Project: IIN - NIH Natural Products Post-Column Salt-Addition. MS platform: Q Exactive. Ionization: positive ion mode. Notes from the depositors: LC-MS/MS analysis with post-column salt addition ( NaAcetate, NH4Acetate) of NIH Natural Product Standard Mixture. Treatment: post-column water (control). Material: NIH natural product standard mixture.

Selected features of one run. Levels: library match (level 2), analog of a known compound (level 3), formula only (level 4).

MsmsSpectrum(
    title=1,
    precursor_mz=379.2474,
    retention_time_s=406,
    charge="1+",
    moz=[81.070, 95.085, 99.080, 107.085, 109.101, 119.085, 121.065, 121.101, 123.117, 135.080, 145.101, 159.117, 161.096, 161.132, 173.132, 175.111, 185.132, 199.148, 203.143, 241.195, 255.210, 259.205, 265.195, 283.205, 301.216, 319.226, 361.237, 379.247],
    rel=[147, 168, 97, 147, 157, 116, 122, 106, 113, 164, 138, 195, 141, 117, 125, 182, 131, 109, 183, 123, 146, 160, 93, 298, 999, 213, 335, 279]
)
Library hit: 5-[5-(acetyloxymethyl)-1,2,4a-trimethyl-7-oxo-3,4,8,8a-tetrahydro-2H-naphthalen-1-yl]-3-methylpentanoic acid; C22H34O5; [M+H]+; CC1CCC2(C)C(COC(C)=O)=CC(=O)CC2C1(C)CCC(C)CC(=O)O. Belongs to Lipids and lipid-like molecules > Prenol lipids.
Peaks: m/z 81.070 C6H9+; m/z 95.085 C7H11+; m/z 99.080 C6H11O+; m/z 107.085 C8H11+; m/z 109.101 C8H13+; m/z 119.085 C9H11+; m/z 121.065 C8H9O+; m/z 121.101 C9H13+; m/z 123.117 C9H15+; m/z 135.080 C9H11O+; m/z 145.101 C11H13+; m/z 159.117 C12H15+; m/z 161.096 C11H13O+; m/z 161.132 C12H17+; m/z 173.132 C13H17+; m/z 175.111 C12H15O+; m/z 185.132 C14H17+; m/z 199.148 C15H19+; m/z 203.143 C14H19O+; m/z 241.195 C18H25+; m/z 255.210 C19H27+; m/z 259.205 C18H27O+; m/z 265.195 C20H25+; m/z 283.205 C20H27O+ (loss of C2H8O4); m/z 301.216 C20H29O2+ (loss of C2H6O3); m/z 319.226 C20H31O3+ (loss of C2H4O2); m/z 361.237 C22H33O4+ (loss of H2O); m/z 379.247 C22H35O5+ (precursor)

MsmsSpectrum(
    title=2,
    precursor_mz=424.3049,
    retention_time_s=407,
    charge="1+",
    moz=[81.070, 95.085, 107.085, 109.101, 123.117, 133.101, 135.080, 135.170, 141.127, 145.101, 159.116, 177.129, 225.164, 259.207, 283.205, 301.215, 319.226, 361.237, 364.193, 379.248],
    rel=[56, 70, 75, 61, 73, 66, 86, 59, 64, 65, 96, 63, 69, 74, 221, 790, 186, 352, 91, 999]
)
The ion is C24H42NO5+.
Peaks: m/z 81.070 C6H9+; m/z 95.085 C7H11+; m/z 107.085 C8H11+; m/z 109.101 C8H13+; m/z 123.117 C9H15+; m/z 133.101 C10H13+; m/z 135.080 C9H11O+; m/z 141.127 C9H17O+; m/z 145.101 C11H13+; m/z 159.116 C12H15+; m/z 225.164 C17H21+; m/z 319.226 C20H31O3+; m/z 361.237 C22H33O4+ (loss of C2H9NO); m/z 379.248 C22H35O5+ (loss of C2H7N)

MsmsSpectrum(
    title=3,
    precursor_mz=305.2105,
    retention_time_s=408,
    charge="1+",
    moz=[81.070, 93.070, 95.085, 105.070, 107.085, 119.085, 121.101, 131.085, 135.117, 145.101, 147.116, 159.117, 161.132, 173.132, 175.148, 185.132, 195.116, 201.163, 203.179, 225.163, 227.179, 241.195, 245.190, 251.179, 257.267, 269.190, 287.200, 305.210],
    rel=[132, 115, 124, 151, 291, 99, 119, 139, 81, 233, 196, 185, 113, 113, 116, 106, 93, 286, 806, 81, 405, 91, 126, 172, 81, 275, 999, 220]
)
Level 3: related to the [M+H-H2O]+ ion of 12,15-dihydroxy-7-methyl-8-oxabicyclo[11.3.0]hexadeca-2,10-dien-9-one, CC1CCCC=CC2CC(O)CC2C(O)C=CC(=O)O1, with +C3H6 (+42.0470 Da). Ion formula C19H29O3+. Treat the relationship as a lead only.
Peaks: m/z 81.070 C6H9+; m/z 93.070 C7H9+; m/z 95.085 C7H11+; m/z 105.070 C8H9+; m/z 107.085 C8H11+; m/z 119.085 C9H11+; m/z 121.101 C9H13+; m/z 131.085 C10H11+; m/z 135.117 C10H15+; m/z 145.101 C11H13+; m/z 147.116 C11H15+; m/z 159.117 C12H15+; m/z 161.132 C12H17+; m/z 173.132 C13H17+; m/z 175.148 C13H19+; m/z 185.132 C14H17+; m/z 201.163 C15H21+; m/z 203.179 C15H23+; m/z 225.163 C17H21+ (loss of C2H8O3); m/z 227.179 C17H23+ (loss of C2H6O3); m/z 241.195 C18H25+ (loss of CH2O2 + H2O); m/z 245.190 C17H25O+ (loss of C2H4O2); m/z 251.179 C19H23+ (loss of 3 H2O); m/z 269.190 C19H25O+ (loss of 2 H2O); m/z 287.200 C19H27O2+ (loss of H2O); m/z 305.210 C19H29O3+ (precursor)

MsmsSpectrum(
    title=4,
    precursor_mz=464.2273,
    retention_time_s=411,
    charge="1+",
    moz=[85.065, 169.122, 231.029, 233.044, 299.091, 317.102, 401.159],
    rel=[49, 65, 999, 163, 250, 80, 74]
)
Likely formula C24H30O8 ([M+NH4]+, ion C24H34NO8+).
Peaks: m/z 85.065 C5H9O+; m/z 169.122 C10H17O2+; m/z 231.029 C12H7O5+; m/z 233.044 C12H9O5+; m/z 317.102 C17H17O6+; m/z 401.159 C22H25O7+ (loss of C2H9NO)
Chance of each structure for C24H30O8 [M+NH4]+: 22% CCOC(C)(C)C(COc1c2occc2c(OC)c2ccc(=O)oc12)OC(=O)CC(C)C (in silico); 78% none of these

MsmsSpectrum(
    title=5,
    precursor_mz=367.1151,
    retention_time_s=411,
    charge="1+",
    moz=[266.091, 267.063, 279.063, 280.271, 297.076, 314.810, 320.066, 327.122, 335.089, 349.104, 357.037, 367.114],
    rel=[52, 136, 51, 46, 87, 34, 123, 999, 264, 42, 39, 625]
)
Likely formula C19H20O6 ([M+Na]+, ion C19H20NaO6+).
Peaks: m/z 267.063 C14H12NaO4+; m/z 279.063 C15H12NaO4+ (loss of C4H8O2); m/z 297.076 C17H13O5+ (loss of C2H7NaO); m/z 327.122 C19H19O5+ (loss of HNaO); m/z 335.089 C18H16NaO5+ (loss of CH4O); m/z 349.104 C19H18NaO5+ (loss of H2O); m/z 367.114 C19H20NaO6+ (precursor)

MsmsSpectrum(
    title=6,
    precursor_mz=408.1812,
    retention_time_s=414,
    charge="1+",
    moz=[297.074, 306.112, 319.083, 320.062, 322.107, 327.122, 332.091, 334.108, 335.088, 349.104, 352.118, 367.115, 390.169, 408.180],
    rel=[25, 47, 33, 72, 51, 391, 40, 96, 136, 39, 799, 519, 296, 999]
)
Not annotated.

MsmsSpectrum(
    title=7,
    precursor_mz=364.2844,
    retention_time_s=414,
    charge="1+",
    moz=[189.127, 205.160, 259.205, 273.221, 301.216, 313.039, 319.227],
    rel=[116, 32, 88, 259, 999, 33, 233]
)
Likely formula C22H34O3 ([M+NH4]+, ion C22H38NO3+).
Peaks: m/z 189.127 C13H17O+; m/z 259.205 C18H27O+; m/z 273.221 C19H29O+ (loss of C3H9NO2); m/z 301.216 C20H29O2+ (loss of C2H9NO); m/z 319.227 C20H31O3+ (loss of C2H7N)

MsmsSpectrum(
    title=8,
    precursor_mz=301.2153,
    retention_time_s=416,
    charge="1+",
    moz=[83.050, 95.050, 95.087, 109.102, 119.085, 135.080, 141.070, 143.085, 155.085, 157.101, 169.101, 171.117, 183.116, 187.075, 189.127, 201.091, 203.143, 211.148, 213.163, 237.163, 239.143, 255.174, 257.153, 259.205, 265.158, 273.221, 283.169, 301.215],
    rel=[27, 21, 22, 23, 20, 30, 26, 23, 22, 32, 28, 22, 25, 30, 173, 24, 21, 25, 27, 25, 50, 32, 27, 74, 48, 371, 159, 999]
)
The ion is C20H29O2+.
Peaks: m/z 119.085 C9H11+; m/z 135.080 C9H11O+; m/z 141.070 C11H9+; m/z 143.085 C11H11+; m/z 155.085 C12H11+; m/z 157.101 C12H13+; m/z 169.101 C13H13+; m/z 171.117 C13H15+; m/z 183.116 C14H15+; m/z 187.075 C12H11O2+; m/z 189.127 C13H17O+; m/z 201.091 C13H13O2+; m/z 203.143 C14H19O+ (loss of C6H10O); m/z 211.148 C16H19+ (loss of C4H10O2); m/z 213.163 C16H21+ (loss of C4H8O2); m/z 237.163 C18H21+ (loss of C2H8O2); m/z 239.143 C17H19O+ (loss of C3H10O); m/z 255.174 C18H23O+ (loss of C2H6O); m/z 257.153 C17H21O2+ (loss of C3H8); m/z 259.205 C18H27O+ (loss of C2H2O); m/z 273.221 C19H29O+ (loss of CO); m/z 301.215 C20H29O2+ (precursor)
